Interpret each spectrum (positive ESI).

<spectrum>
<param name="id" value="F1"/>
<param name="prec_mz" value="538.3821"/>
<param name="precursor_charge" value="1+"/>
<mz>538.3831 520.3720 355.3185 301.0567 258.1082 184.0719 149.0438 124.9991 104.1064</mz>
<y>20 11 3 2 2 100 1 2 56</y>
<annotation>"C27H57NO7P+ (precursor)" "C27H55NO6P+" "" "" "" "C5H15NO4P+" "" "" "C5H14NO+"</annotation>
</spectrum>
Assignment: Level 3: LPC 19:0 | C27H56NO7P | [M+H]+. Eluted at 25.8 min.

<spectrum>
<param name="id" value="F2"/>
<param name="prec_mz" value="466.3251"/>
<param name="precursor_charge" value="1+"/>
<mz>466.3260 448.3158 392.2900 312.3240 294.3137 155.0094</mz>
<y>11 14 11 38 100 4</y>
<annotation>"C23H49NO6P+ (precursor)" "C23H47NO5P+" "C20H43NO4P+" "C20H42NO+" "C20H40N+" ""</annotation>
</spectrum>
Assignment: C23H49NO6P+; most likely C23H48NO6P as [M+H]+. No structure assigned. Likely class: Glycerophospholipids. (p = 0.98). Eluted at 25.9 min.

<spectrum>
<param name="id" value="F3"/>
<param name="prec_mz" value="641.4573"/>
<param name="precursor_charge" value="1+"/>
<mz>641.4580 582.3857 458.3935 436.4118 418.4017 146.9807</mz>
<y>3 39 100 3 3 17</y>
<annotation>"C33H67N2NaO6P+ (precursor)" "C30H58NNaO6P+" "C28H53NNaO2+" "" "" "C2H5NaO4P+"</annotation>
</spectrum>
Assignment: C33H67N2NaO6P+; most likely C33H67N2O6P as [M+Na]+. No structure assigned. Likely class: Sphingolipids. (p = 0.98). Eluted at 29.9 min.

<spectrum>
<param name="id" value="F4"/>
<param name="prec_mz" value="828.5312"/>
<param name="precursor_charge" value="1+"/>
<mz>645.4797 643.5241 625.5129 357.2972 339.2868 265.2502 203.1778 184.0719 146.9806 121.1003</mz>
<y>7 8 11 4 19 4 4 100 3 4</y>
<annotation>"C36H70O7P+" "C41H71O5+" "" "C21H41O4+" "C21H39O3+" "" "C15H23+" "C5H15NO4P+" "" ""</annotation>
</spectrum>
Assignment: C44H79NO11P+; most likely C44H78NO11P as [M+H]+. No structure assigned. Likely class: Glycerophospholipids. (p = 0.92). Eluted at 30.1 min.

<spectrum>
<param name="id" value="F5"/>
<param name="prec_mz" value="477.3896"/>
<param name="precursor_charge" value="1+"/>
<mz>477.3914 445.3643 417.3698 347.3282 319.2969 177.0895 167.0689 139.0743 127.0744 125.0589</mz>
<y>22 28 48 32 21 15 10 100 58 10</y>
<annotation>"C30H53O4+ (precursor)" "C29H49O3+" "C28H49O2+" "C24H43O+" "C22H39O+" "C11H13O2+" "C9H11O3+" "C8H11O2+" "C7H11O2+" "C7H9O2+"</annotation>
</spectrum>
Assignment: The ion is C30H53O4+. (p = 0.99). Eluted at 30.6 min.

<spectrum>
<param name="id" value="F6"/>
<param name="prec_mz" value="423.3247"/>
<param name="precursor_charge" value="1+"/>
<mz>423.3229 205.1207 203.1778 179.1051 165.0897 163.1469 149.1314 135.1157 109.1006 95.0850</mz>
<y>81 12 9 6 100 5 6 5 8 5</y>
<annotation>"C29H43O2+ (precursor)" "C13H17O2+" "C15H23+" "C11H15O2+" "C10H13O2+" "C12H19+" "C11H17+" "C10H15+" "C8H13+" "C7H11+"</annotation>
</spectrum>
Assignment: The ion is C29H43O2+. Likely class: Prenol lipids. (p = 1.00). Eluted at 31.4 min.
Candidates, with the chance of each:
Vatiquinone, CC(C)=CCCC(C)=CCCC(C)=CCCC(C)(O)CCC1=C(C)C(=O)C(C)=C(C)C1=O as [M+H-H2O]+: 0.30
CC(C)=CCCC(C)=CC=CC(C)=CCCC1(C)CCc2c(C)c(O)c(C)c(C)c2O1 as [M+H]+: 0.10
not listed: 0.60

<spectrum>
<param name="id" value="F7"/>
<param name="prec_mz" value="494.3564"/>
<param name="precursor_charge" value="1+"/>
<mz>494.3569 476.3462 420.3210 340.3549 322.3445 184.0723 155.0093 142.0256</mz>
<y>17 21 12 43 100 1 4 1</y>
<annotation>"C25H53NO6P+ (precursor)" "C25H51NO5P+" "C22H47NO4P+" "C22H46NO+" "C22H44N+" "" "C3H8O5P+" ""</annotation>
</spectrum>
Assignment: Lipid LPE O-20:1 (C25H52NO6P, [M+H]+); chains and positions are not fixed. (p = 0.91). Eluted at 32.6 min.

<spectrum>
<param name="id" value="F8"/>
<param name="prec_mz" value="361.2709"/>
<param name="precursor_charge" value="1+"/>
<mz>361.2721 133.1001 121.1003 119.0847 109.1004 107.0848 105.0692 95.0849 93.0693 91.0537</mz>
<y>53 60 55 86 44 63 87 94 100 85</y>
<annotation>"C23H37O3+ (precursor)" "C10H13+" "C9H13+" "C9H11+" "C8H13+" "C8H11+" "C8H9+" "C7H11+" "C7H9+" "C7H7+"</annotation>
</spectrum>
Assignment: The ion is C23H37O3+. (p = 1.00). Eluted at 33.3 min.

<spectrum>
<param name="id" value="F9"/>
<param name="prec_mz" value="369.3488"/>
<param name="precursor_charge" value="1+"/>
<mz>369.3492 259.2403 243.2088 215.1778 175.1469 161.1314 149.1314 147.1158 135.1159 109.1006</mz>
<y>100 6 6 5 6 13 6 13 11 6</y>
<annotation>"C27H45+ (precursor)" "C19H31+" "C18H27+" "C16H23+" "C13H19+" "C12H17+" "C11H17+" "C11H15+" "C10H15+" "C8H13+"</annotation>
</spectrum>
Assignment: The ion is C27H45+. Likely class: Steroids and steroid derivatives. (p = 1.00). Eluted at 33.7 min.

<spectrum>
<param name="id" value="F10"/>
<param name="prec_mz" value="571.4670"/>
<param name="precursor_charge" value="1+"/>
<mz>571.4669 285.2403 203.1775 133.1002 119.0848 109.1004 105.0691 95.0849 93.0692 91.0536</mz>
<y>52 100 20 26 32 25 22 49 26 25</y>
<annotation>"C37H63O4+ (precursor)" "C17H33O3+" "C15H23+" "C10H13+" "C9H11+" "C8H13+" "C8H9+" "C7H11+" "C7H9+" "C7H7+"</annotation>
</spectrum>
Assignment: The ion is C37H63O4+. (p = 0.98). Eluted at 35.1 min.

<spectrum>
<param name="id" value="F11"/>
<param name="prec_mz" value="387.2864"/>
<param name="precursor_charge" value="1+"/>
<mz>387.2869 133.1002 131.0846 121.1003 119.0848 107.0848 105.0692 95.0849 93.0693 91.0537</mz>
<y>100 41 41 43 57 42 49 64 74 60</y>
<annotation>"C25H39O3+ (precursor)" "C10H13+" "C10H11+" "C9H13+" "C9H11+" "C8H11+" "C8H9+" "C7H11+" "C7H9+" "C7H7+"</annotation>
</spectrum>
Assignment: Level 3: related to *OCC1CO1 with * = one 20:4 acyl chain, with +C2H2 (+26.0157 Da). 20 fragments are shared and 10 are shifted. Formula C25H38O3, [M+H]+. Most simply C2H2 more (two carbons and a double bond), position undetermined. The scaffold is a hypothesis. Eluted at 35.2 min.

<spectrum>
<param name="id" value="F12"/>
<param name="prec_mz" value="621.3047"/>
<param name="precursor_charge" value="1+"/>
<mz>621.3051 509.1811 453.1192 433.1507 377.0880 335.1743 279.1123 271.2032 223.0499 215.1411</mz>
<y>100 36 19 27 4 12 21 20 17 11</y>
<annotation>"C33H51O7P2+ (precursor)" "C25H35O7P2+" "C21H27O7P2+" "C19H31O7P2+" "C15H23O7P2+" "C19H28O3P+" "C15H20O3P+" "C19H27O+" "C11H12O3P+" "C15H19O+"</annotation>
</spectrum>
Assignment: C33H51O7P2+; most likely C33H50O7P2 as [M+H]+. No structure assigned. (p = 0.96). Eluted at 35.5 min.
Candidates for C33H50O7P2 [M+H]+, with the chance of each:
CC(C)(C)c1ccc(OP2OCC3(CO2)COP(=O)(Oc2ccc(C(C)(C)C)cc2C(C)(C)C)OC3)c(C(C)(C)C)c1: 0.30
CC(C)(C)c1ccc(OP2(=O)OCC3(CO2)COP(=O)(c2ccc(C(C)(C)C)cc2C(C)(C)C)OC3)c(C(C)(C)C)c1 (in silico): 0.04
not listed: 0.66

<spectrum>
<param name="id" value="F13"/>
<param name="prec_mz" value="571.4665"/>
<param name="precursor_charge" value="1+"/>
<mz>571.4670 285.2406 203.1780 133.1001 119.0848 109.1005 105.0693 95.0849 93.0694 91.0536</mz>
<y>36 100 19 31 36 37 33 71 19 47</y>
<annotation>"C37H63O4+ (precursor)" "C17H33O3+" "C15H23+" "C10H13+" "C9H11+" "C8H13+" "C8H9+" "C7H11+" "C7H9+" "C7H7+"</annotation>
</spectrum>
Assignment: Ion formula probably C37H63O4+. Eluted at 36.2 min.

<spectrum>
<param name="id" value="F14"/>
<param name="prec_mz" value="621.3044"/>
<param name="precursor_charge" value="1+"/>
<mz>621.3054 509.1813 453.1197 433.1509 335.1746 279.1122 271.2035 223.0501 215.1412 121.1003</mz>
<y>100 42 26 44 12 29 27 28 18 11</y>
<annotation>"C33H51O7P2+ (precursor)" "C25H35O7P2+" "C21H27O7P2+" "C19H31O7P2+" "C19H28O3P+" "C15H20O3P+" "C19H27O+" "C11H12O3P+" "C15H19O+" "C9H13+"</annotation>
</spectrum>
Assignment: C33H51O7P2+; most likely C33H50O7P2 as [M+H]+. No structure assigned. Likely class: Benzene and substituted derivatives. (p = 0.92). Eluted at 36.6 min.
Candidates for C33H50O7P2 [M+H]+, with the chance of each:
CC(C)(C)c1ccc(OP2OCC3(CO2)COP(=O)(Oc2ccc(C(C)(C)C)cc2C(C)(C)C)OC3)c(C(C)(C)C)c1: 0.30
CC(C)(C)c1ccc(OP2(=O)OCC3(CO2)COP(=O)(c2ccc(C(C)(C)C)cc2C(C)(C)C)OC3)c(C(C)(C)C)c1 (in silico): 0.04
not listed: 0.66

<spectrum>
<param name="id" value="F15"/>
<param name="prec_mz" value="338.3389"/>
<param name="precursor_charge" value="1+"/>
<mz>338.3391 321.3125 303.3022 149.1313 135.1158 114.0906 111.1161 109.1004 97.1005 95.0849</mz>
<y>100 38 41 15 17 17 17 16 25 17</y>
<annotation>"C22H44NO+ (precursor)" "C22H41O+" "C22H39+" "C11H17+" "C10H15+" "C6H12NO+" "C8H15+" "C8H13+" "C7H13+" "C7H11+"</annotation>
</spectrum>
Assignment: C22H44NO+; most likely C22H43NO as [M+H]+. No structure assigned. Likely class: Fatty Acyls. (p = 0.97). Eluted at 37.0 min.

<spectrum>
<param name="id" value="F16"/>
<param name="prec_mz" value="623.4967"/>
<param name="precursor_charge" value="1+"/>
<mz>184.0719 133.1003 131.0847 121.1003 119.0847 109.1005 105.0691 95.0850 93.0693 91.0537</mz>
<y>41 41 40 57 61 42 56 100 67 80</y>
<annotation>"" "C10H13+" "C10H11+" "C9H13+" "C9H11+" "C8H13+" "C8H9+" "C7H11+" "C7H9+" "C7H7+"</annotation>
</spectrum>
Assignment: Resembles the [M+H-H2O]+ spectrum of DG 36:6 (m/z 595.4721); the precursor differs by +C2H4. (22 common, 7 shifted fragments) Ion formula C41H67O4+. Suggests C2H4 more (chain two carbons longer, or two methyls). The formula is firmer than the structure. Eluted at 37.2 min.

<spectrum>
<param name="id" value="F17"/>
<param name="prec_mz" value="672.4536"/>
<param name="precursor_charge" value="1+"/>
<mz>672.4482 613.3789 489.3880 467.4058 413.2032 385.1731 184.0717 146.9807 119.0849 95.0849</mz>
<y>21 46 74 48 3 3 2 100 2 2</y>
<annotation>"C34H68NNaO8P+ (precursor)" "C31H59NaO8P+" "C29H54NaO4+" "" "" "" "" "C2H5NaO4P+" "" ""</annotation>
</spectrum>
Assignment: Lipid PC 26:0 (C34H68NO8P, [M+Na]+); chains and positions are not fixed. (p = 0.92). Eluted at 37.2 min.

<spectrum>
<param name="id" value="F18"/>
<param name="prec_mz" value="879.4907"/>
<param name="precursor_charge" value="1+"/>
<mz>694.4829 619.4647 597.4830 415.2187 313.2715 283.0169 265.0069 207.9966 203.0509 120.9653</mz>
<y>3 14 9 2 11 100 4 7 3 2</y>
<annotation>"" "" "" "" "C19H37O3+" "C6H13NaO9P+" "" "" "" ""</annotation>
</spectrum>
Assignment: Lipid PI 36:5 (C45H77O13P, [M+Na]+); chains and positions are not fixed. (p = 0.95). Eluted at 37.8 min.

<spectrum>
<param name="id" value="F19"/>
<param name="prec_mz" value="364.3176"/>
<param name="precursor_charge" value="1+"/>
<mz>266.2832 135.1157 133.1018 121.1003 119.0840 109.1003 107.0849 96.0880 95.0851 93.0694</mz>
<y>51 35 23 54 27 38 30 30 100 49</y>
<annotation>"C18H36N+" "C10H15+" "" "C9H13+" "C9H11+" "C8H13+" "C8H11+" "" "C7H11+" "C7H9+"</annotation>
</spectrum>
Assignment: The ion is C23H42NO2+. (p = 0.99). Eluted at 38.1 min.

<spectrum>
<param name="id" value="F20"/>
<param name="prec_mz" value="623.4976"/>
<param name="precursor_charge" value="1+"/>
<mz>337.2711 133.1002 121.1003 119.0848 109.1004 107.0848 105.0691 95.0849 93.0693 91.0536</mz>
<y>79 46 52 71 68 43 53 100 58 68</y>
<annotation>"C21H37O3+" "C10H13+" "C9H13+" "C9H11+" "C8H13+" "C8H11+" "C8H9+" "C7H11+" "C7H9+" "C7H7+"</annotation>
</spectrum>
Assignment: C41H67O4+; most likely C41H68O5 as [M+H-H2O]+. No structure assigned. Likely class: Glycerolipids. (p = 0.93). Eluted at 38.2 min.

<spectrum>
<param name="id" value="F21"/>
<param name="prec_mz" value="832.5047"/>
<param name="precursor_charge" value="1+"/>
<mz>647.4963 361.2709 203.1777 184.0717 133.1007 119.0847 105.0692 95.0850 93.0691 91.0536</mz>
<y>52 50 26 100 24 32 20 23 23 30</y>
<annotation>"" "C23H37O3+" "C15H23+" "" "C10H13+" "C9H11+" "C8H9+" "C7H11+" "C7H9+" "C7H7+"</annotation>
</spectrum>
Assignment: Level 3: PS 40:8 | C46H74NO10P | [M+H]+. Only the total of carbons and double bonds is known. Eluted at 38.2 min.

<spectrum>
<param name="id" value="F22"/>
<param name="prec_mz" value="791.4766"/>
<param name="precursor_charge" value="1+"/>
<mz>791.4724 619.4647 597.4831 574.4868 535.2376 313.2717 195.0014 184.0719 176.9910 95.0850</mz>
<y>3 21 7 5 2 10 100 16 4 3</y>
<annotation>"C42H73NaO10P+ (precursor)" "" "" "" "" "C19H37O3+" "C3H9NaO6P+" "C9H12O4+•" "" ""</annotation>
</spectrum>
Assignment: C42H73NaO10P+; most likely C42H73O10P as [M+Na]+. No structure assigned. (p = 0.97). Eluted at 38.9 min.

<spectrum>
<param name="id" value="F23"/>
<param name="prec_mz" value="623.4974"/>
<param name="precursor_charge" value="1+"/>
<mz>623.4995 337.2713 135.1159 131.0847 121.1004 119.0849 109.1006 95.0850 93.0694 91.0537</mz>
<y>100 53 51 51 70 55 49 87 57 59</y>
<annotation>"C41H67O4+ (precursor)" "C21H37O3+" "C10H15+" "C10H11+" "C9H13+" "C9H11+" "C8H13+" "C7H11+" "C7H9+" "C7H7+"</annotation>
</spectrum>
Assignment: C41H67O4+; most likely C41H68O5 as [M+H-H2O]+. No structure assigned. Likely class: Glycerolipids. (p = 0.93). Eluted at 39.2 min.

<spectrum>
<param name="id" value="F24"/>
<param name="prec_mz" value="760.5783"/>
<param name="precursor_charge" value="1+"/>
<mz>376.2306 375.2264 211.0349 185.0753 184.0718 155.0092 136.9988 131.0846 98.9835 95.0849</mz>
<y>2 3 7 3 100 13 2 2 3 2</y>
<annotation>"" "" "C6H12O6P+" "" "C5H15NO4P+" "C3H8O5P+" "" "" "" ""</annotation>
</spectrum>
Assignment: phosphatidylcholine; PC 34:1; C42H82NO8P; [M+H]+. Eluted at 39.3 min.

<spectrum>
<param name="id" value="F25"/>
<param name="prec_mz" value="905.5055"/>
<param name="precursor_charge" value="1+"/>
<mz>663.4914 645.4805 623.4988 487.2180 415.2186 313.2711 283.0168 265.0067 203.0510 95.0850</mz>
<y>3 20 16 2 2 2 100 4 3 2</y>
<annotation>"" "" "" "" "" "" "C6H13NaO9P+" "C6H11NaO8P+" "" ""</annotation>
</spectrum>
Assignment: Lipid PI 38:6 (C47H79O13P, [M+Na]+); chains and positions are not fixed. (p = 0.98). Eluted at 40.2 min.

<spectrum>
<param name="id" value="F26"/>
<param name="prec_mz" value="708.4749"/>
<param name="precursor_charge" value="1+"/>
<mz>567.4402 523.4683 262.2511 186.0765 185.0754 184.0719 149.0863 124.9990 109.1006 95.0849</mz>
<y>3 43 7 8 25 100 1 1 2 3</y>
<annotation>"" "C33H63O4+" "C18H32N+" "" "" "" "" "" "" ""</annotation>
</spectrum>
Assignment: Level 3: PS 30:0 | C36H70NO10P | [M+H]+. Eluted at 41.1 min.

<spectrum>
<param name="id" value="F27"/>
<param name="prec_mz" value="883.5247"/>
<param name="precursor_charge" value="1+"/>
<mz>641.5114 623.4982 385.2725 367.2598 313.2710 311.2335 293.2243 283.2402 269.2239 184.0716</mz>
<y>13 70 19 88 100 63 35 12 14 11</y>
<annotation>"C41H69O5+" "" "C25H37O3+" "" "C19H37O3+" "" "C22H29+" "C21H31+" "C20H29+" "C9H12O4+•"</annotation>
</spectrum>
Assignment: Lipid PI 38:6 (C47H79O13P, [M+H]+); chains and positions are not fixed. (p = 0.93). Eluted at 41.1 min.

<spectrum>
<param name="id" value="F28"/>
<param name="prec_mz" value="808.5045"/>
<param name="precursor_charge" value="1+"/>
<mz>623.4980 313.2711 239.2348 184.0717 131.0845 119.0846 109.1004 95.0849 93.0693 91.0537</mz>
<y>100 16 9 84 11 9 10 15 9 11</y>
<annotation>"" "C19H37O3+" "C16H31O+" "" "C10H11+" "C9H11+" "C8H13+" "C7H11+" "C7H9+" "C7H7+"</annotation>
</spectrum>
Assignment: Level 3: PS 38:6 | C44H74NO10P | [M+H]+. Eluted at 42.0 min.

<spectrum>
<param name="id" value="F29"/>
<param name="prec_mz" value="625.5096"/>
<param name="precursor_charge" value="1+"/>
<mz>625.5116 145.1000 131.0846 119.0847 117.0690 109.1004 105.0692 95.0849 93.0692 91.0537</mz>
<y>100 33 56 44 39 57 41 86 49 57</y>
<annotation>"C41H69O4+ (precursor)" "C11H13+" "C10H11+" "C9H11+" "C9H9+" "C8H13+" "C8H9+" "C7H11+" "C7H9+" "C7H7+"</annotation>
</spectrum>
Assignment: C41H69O4+; most likely C41H70O5 as [M+H-H2O]+. No structure assigned. (p = 0.97). Eluted at 42.2 min.

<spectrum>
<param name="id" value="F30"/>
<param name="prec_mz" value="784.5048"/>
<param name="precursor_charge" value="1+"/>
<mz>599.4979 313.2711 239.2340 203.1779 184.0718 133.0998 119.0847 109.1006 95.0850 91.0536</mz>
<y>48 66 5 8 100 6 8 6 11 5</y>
<annotation>"C39H67O4+" "C19H37O3+" "" "C15H23+" "" "C10H13+" "C9H11+" "C8H13+" "C7H11+" "C7H7+"</annotation>
</spectrum>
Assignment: PS 36:4, C42H74NO10P, [M+H]+; phosphatidylserine by its class-specific fragments. Sum composition; the individual chains are not resolved. Eluted at 43.3 min.

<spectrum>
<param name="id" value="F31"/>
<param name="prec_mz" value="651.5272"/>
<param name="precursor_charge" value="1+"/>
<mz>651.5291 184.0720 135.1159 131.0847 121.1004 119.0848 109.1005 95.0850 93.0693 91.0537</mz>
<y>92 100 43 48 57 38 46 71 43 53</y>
<annotation>"C43H71O4+ (precursor)" "" "C10H15+" "C10H11+" "C9H13+" "C9H11+" "C8H13+" "C7H11+" "C7H9+" "C7H7+"</annotation>
</spectrum>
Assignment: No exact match. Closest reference: DG 36:6 ([M+H-H2O]+ 595.4721), shifted by +56.0626 (+C4H8). 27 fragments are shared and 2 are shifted. That gives C43H71O4+. Treat the relationship as a lead only. Eluted at 43.5 min.

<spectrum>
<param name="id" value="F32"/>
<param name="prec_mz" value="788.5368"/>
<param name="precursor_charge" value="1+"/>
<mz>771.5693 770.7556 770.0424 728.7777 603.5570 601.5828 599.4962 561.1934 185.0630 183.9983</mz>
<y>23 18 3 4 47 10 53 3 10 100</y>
<annotation>"" "" "" "" "" "" "" "" "" "C7H4O6+•"</annotation>
</spectrum>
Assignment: [M+NH4]+ of PG 36:4, C42H75O10P (rule-based lipid annotation). Eluted at 44.0 min.

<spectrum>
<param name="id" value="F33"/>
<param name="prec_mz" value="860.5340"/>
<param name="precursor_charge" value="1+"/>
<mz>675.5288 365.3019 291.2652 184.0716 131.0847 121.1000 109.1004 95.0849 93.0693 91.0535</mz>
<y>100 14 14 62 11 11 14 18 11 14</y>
<annotation>"" "C23H41O3+" "C20H35O+" "" "C10H11+" "C9H13+" "C8H13+" "C7H11+" "C7H9+" "C7H7+"</annotation>
</spectrum>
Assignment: Level 3: PS 42:8 | C48H78NO10P | [M+H]+. Sum composition; the individual chains are not resolved. Eluted at 44.3 min.

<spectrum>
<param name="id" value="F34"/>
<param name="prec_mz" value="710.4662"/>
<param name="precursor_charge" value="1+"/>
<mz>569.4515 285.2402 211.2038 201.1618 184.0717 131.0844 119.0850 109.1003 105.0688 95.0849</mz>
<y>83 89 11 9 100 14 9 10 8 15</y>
<annotation>"C37H61O4+" "C17H33O3+" "C14H27O+" "C15H21+" "C5H15NO4P+" "C10H11+" "C9H11+" "C8H13+" "C8H9+" "C7H11+"</annotation>
</spectrum>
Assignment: The ion is C39H69NO8P+. Likely class: Glycerophospholipids. (p = 0.99). Eluted at 44.5 min.

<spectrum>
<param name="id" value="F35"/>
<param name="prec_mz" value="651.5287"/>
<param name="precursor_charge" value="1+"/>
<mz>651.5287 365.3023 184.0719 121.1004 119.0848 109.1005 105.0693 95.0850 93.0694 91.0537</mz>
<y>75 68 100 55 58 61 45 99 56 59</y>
<annotation>"C43H71O4+ (precursor)" "" "" "C9H13+" "C9H11+" "C8H13+" "C8H9+" "C7H11+" "C7H9+" "C7H7+"</annotation>
</spectrum>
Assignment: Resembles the [M+H-H2O]+ spectrum of DG 36:6 (m/z 595.4721); the precursor differs by +C4H8. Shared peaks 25, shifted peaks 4. Ion formula C43H71O4+. Treat the relationship as a lead only. Eluted at 44.6 min.

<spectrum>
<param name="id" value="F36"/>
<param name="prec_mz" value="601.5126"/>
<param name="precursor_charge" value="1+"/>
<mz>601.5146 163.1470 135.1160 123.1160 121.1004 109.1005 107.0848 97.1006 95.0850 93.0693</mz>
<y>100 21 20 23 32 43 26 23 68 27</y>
<annotation>"C39H69O4+ (precursor)" "C12H19+" "C10H15+" "C9H15+" "C9H13+" "C8H13+" "C8H11+" "C7H13+" "C7H11+" "C7H9+"</annotation>
</spectrum>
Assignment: C39H69O4+; most likely C39H70O5 as [M+H-H2O]+. No structure assigned. (p = 0.96). Eluted at 44.7 min.

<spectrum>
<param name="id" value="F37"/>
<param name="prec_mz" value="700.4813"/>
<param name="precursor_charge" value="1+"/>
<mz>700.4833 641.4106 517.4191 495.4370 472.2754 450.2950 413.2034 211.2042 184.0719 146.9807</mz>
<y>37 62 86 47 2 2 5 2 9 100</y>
<annotation>"C36H72NNaO8P+ (precursor)" "C33H63NaO8P+" "C31H58NaO4+" "" "" "" "C19H35NaO6P+" "" "" "C2H5NaO4P+"</annotation>
</spectrum>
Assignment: C36H72NNaO8P+; most likely C36H72NO8P as [M+Na]+. No structure assigned. Likely class: Glycerophospholipids. (p = 0.98). Eluted at 44.7 min.

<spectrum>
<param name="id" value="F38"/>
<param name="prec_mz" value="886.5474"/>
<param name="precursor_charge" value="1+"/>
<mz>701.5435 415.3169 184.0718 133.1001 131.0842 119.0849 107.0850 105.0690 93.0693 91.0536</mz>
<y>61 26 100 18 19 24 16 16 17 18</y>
<annotation>"" "C27H43O3+" "" "C10H13+" "C10H11+" "C9H11+" "C8H11+" "C8H9+" "C7H9+" "C7H7+"</annotation>
</spectrum>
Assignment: Lipid: PS 44:9 (C50H80NO10P, [M+H]+). Eluted at 45.1 min.

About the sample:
Organism: Mus musculus
Study design: Lipidomics of mouse lungs during normal postnatal development, comparing post-natal day 7, day 14 and adult animals. Lipid fractions from a modified Folch extraction were analysed by LC-MS/MS.
Method: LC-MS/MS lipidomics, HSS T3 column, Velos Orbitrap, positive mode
Material: lung
Strain: C57BL/6J
Data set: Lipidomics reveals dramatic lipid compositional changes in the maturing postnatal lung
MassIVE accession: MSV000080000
